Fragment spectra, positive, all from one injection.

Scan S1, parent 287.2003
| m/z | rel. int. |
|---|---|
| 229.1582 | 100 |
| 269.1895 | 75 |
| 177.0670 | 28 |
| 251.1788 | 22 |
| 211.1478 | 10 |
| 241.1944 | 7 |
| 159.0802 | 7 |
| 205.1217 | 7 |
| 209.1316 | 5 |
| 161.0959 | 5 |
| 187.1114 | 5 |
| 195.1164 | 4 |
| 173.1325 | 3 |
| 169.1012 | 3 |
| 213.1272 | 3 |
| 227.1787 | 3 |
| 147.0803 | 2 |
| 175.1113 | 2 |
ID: Composition C19H27O2+; not identified further. Confidence 1.00. tR 460 s.
Peaks:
- 269.1895 C19H25O+ loss of H2O
- 251.1788 C19H23+ loss of 2 H2O
- 241.1944 C18H25+ loss of CH2O2
- 229.1582 C16H21O+ loss of C3H6O
- 211.1478 C16H19+ loss of C3H8O2
- 209.1316 C16H17+ loss of C3H10O2
- 205.1217 C13H17O2+ loss of C6H10
- 187.1114 C13H15O+
- 161.0959 C11H13O+
- 159.0802 C11H11O+

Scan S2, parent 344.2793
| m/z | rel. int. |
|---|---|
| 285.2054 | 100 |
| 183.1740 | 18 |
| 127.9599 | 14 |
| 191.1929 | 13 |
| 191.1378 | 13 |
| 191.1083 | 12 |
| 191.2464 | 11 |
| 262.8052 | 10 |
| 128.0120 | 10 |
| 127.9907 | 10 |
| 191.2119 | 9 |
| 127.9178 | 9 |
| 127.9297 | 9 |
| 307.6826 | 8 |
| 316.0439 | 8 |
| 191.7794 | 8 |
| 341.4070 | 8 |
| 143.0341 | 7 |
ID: Composition C19H38NO4+; not identified further. Confidence 0.99. tR 560 s.
Peaks:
- 285.2054 C16H29O4+ loss of C3H9N
- 183.1740 C12H23O+

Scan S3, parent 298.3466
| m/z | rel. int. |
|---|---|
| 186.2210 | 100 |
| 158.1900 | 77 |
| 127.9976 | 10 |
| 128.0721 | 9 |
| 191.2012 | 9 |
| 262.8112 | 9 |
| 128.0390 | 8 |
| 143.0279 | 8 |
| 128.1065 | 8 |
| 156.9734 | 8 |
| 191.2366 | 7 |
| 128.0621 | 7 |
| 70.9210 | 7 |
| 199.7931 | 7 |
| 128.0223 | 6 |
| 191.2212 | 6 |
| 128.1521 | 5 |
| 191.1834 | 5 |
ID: Composition C20H44N+; not identified further. Class: Organonitrogen compounds. Confidence 0.98. tR 611 s.
Peaks:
- 186.2210 C12H28N+
- 158.1900 C10H24N+

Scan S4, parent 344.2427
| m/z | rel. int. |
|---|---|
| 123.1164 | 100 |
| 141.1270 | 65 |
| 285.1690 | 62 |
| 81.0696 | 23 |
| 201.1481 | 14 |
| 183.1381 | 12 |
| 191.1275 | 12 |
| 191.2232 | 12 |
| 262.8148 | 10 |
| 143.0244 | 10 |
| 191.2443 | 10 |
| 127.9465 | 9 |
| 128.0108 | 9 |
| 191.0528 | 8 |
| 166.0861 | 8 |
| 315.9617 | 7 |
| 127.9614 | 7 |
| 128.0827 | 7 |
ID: Composition C18H34NO5+; not identified further. Confidence 1.00. tR 452 s.
Peaks:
- 285.1690 C15H25O5+ loss of C3H9N
- 201.1481 C11H21O3+
- 191.1275 C9H19O4+
- 183.1381 C11H19O2+
- 166.0861 C9H12NO2+
- 141.1270 C9H17O+
- 123.1164 C9H15+
- 81.0696 C6H9+

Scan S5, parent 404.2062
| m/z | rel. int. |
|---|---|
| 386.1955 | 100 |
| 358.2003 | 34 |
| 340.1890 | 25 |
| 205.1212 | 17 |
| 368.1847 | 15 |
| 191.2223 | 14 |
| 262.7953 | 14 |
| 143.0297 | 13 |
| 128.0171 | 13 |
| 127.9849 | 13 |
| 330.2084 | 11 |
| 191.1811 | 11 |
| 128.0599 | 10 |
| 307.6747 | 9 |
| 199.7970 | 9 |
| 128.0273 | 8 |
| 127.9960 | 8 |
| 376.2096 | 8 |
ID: Composition C22H30NO6+; not identified further. Confidence 0.99. tR 540 s.
Peaks:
- 386.1955 C22H28NO5+ loss of H2O
- 376.2096 C21H30NO5+ loss of CO
- 368.1847 C22H26NO4+ loss of 2 H2O
- 358.2003 C21H28NO4+ loss of CH2O2
- 340.1890 C21H26NO3+ loss of CH2O2 + H2O
- 205.1212 C13H17O2+

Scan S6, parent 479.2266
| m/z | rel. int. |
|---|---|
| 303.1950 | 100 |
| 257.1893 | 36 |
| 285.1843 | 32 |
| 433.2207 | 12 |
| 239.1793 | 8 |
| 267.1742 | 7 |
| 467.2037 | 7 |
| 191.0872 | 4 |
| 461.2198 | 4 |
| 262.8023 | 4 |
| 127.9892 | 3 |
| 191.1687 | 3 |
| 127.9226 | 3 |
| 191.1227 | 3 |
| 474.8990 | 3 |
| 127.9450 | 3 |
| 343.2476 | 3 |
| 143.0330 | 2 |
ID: Composition C25H35O9+; not identified further. Confidence 0.99. tR 415 s.
Peaks:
- 433.2207 C24H33O7+ loss of CH2O2
- 303.1950 C19H27O3+
- 285.1843 C19H25O2+
- 267.1742 C19H23O+
- 257.1893 C18H25O+
- 239.1793 C18H23+
Ranked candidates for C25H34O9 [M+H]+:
- 4-Hadg, CC12CCC3C(CCC4=C(OC5OC(C(=O)O)C(O)C(O)C5O)C(=O)CCC43C)C1CCC2=O 20%
- other 80%

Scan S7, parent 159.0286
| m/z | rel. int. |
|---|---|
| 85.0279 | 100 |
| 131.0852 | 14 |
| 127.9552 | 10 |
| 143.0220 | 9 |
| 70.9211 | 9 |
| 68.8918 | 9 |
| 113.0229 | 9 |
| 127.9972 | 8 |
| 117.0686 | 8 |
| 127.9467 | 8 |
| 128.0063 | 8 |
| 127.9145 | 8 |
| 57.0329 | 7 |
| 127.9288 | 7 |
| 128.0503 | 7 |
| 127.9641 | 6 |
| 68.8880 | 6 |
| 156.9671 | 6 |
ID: Composition C6H7O5+; not identified further. Confidence 0.99. tR 496 s.
Peaks:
- 113.0229 C5H5O3+ loss of CH2O2
- 85.0279 C4H5O2+ loss of C2H2O3
- 57.0329 C3H5O+

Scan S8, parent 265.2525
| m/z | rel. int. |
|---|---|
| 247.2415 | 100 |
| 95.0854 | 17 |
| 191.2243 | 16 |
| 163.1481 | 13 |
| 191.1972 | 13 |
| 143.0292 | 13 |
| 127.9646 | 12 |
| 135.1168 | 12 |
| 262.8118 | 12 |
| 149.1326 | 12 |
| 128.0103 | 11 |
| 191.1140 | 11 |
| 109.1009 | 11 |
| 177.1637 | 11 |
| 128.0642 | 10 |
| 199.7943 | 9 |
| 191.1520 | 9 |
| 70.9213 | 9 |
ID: Composition C18H33O+; not identified further. Confidence 0.99. tR 649 s.
Peaks:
- 247.2415 C18H31+ loss of H2O
- 177.1637 C13H21+ loss of C5H12O
- 163.1481 C12H19+
- 149.1326 C11H17+
- 135.1168 C10H15+
- 109.1009 C8H13+
- 95.0854 C7H11+

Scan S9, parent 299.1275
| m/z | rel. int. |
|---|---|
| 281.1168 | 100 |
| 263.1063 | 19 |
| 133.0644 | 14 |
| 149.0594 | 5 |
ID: Composition C18H19O4+; not identified further. Confidence 1.00. tR 406 s.
Peaks:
- 281.1168 C18H17O3+ loss of H2O
- 263.1063 C18H15O2+ loss of 2 H2O
- 149.0594 C9H9O2+
- 133.0644 C9H9O+

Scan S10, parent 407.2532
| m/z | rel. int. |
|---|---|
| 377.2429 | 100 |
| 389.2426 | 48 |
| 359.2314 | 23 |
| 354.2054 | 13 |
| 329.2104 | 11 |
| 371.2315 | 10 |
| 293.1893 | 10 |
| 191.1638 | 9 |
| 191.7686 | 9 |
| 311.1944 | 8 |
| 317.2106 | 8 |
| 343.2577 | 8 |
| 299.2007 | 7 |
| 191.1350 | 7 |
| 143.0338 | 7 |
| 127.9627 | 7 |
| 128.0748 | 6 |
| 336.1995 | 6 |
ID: Likely formula C22H34N2O5 ([M+H]+, ion C22H35N2O5+). Confidence 0.75. tR 436 s.
Peaks:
- 389.2426 C22H33N2O4+ loss of H2O
- 377.2429 C21H33N2O4+ loss of CH2O
- 371.2315 C22H31N2O3+ loss of 2 H2O
- 359.2314 C21H31N2O3+ loss of CH4O2
- 354.2054 C22H28NO3+ loss of 2 H2O + NH3
- 329.2104 C21H29O3+ loss of CH6N2O2
- 317.2106 C20H29O3+ loss of C2H6N2O2
- 299.2007 C20H27O2+
- 293.1893 C21H25O+
- 191.1638 C10H23O3+

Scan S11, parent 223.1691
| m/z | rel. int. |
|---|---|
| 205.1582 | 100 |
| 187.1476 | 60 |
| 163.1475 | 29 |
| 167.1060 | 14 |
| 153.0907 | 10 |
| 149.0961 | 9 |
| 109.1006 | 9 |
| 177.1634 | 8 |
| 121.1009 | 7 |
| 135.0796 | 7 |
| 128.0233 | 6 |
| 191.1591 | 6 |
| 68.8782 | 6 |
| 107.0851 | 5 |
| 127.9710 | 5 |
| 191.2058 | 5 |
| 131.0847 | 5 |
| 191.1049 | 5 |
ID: Composition C14H23O2+; not identified further. Confidence 1.00. tR 527 s.
Peaks:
- 205.1582 C14H21O+ loss of H2O
- 187.1476 C14H19+ loss of 2 H2O
- 177.1634 C13H21+ loss of CH2O2
- 167.1060 C10H15O2+ loss of C4H8
- 163.1475 C12H19+ loss of C2H4O2
- 153.0907 C9H13O2+ loss of C5H10
- 149.0961 C10H13O+ loss of C4H10O
- 135.0796 C9H11O+ loss of C5H12O
- 121.1009 C9H13+
- 109.1006 C8H13+
- 107.0851 C8H11+

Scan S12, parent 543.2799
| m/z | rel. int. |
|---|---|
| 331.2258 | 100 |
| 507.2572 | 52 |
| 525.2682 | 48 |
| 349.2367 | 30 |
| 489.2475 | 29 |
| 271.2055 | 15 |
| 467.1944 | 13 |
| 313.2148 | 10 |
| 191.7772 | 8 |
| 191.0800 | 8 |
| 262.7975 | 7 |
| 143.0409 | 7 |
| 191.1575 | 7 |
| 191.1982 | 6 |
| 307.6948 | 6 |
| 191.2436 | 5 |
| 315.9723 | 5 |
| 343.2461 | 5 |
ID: Composition C27H43O11+; not identified further. Confidence 0.99. tR 420 s.
Peaks:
- 525.2682 C27H41O10+ loss of H2O
- 507.2572 C27H39O9+ loss of 2 H2O
- 489.2475 C27H37O8+ loss of 3 H2O
- 349.2367 C21H33O4+
- 343.2461 C19H35O5+
- 331.2258 C21H31O3+
- 313.2148 C21H29O2+
- 271.2055 C19H27O+
Ranked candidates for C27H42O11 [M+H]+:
- Cortolone-3-glucuronide, CC12CC(OC3OC(C(=O)O)C(O)C(O)C3O)CCC1CCC1C2C(=O)CC2(C)C1CCC2(O)C(O)CO 28%
- CC12CCC(OC3OC(C(=O)O)C(O)C(O)C3O)CC1CCC1C2C(=O)CC2(C)C1CCC2(O)C(O)CO 17%
- other 55%

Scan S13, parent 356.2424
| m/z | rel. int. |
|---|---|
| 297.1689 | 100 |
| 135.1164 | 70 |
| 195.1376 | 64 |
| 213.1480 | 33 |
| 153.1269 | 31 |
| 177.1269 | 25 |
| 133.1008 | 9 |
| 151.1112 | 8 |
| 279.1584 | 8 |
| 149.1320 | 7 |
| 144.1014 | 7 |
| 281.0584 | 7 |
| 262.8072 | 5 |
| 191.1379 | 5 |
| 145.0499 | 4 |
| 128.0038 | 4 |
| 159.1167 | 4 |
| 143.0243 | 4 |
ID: Composition C19H34NO5+; not identified further. Class: Fatty Acyls. Confidence 1.00. tR 411 s.
Peaks:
- 297.1689 C16H25O5+ loss of C3H9N
- 279.1584 C16H23O4+ loss of C3H11NO
- 213.1480 C12H21O3+
- 195.1376 C12H19O2+
- 177.1269 C12H17O+
- 153.1269 C10H17O+
- 151.1112 C10H15O+
- 149.1320 C11H17+
- 145.0499 C6H9O4+
- 144.1014 C7H14NO2+
- 135.1164 C10H15+
- 133.1008 C10H13+

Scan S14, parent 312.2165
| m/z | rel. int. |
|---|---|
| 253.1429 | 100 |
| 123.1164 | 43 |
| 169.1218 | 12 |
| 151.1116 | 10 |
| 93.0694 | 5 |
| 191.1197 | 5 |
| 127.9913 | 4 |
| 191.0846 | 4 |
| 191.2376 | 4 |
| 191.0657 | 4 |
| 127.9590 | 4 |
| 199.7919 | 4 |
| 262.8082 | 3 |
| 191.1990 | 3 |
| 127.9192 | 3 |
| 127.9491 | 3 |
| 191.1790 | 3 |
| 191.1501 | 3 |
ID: Composition C17H30NO4+; not identified further. Class: Fatty Acyls. Confidence 0.98. tR 416 s.
Peaks:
- 253.1429 C14H21O4+ loss of C3H9N
- 169.1218 C10H17O2+
- 151.1116 C10H15O+
- 123.1164 C9H15+
- 93.0694 C7H9+

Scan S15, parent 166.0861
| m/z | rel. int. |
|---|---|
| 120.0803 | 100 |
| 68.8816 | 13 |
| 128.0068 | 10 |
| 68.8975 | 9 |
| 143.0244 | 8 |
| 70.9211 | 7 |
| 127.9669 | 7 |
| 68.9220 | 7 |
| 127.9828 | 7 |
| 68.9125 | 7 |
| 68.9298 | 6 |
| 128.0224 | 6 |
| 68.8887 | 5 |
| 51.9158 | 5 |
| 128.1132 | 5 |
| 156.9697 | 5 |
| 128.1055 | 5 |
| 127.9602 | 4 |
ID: Likely formula C9H11NO2 ([M+H]+, ion C9H12NO2+). Confidence 0.96. tR 540 s.
Peaks:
- 120.0803 C8H10N+ loss of CH2O2

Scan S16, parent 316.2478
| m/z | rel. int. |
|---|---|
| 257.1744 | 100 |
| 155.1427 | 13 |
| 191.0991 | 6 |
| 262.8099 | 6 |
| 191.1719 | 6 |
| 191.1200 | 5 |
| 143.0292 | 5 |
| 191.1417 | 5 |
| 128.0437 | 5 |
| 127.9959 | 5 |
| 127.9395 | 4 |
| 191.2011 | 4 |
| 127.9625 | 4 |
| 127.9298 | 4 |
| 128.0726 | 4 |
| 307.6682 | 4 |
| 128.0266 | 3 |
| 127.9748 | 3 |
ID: Composition C17H34NO4+; not identified further. Confidence 1.00. tR 519 s.
Peaks:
- 257.1744 C14H25O4+ loss of C3H9N
- 155.1427 C10H19O+

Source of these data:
Organism or sample type: Homo sapiens
MS platform: LTQ Orbitrap
This injection: time: 24 h; material: urine; treatment: blueberry (Vaccinium corymbosum) supplement; method: positive ionization, DDA, LTQ Orbitrap
Study: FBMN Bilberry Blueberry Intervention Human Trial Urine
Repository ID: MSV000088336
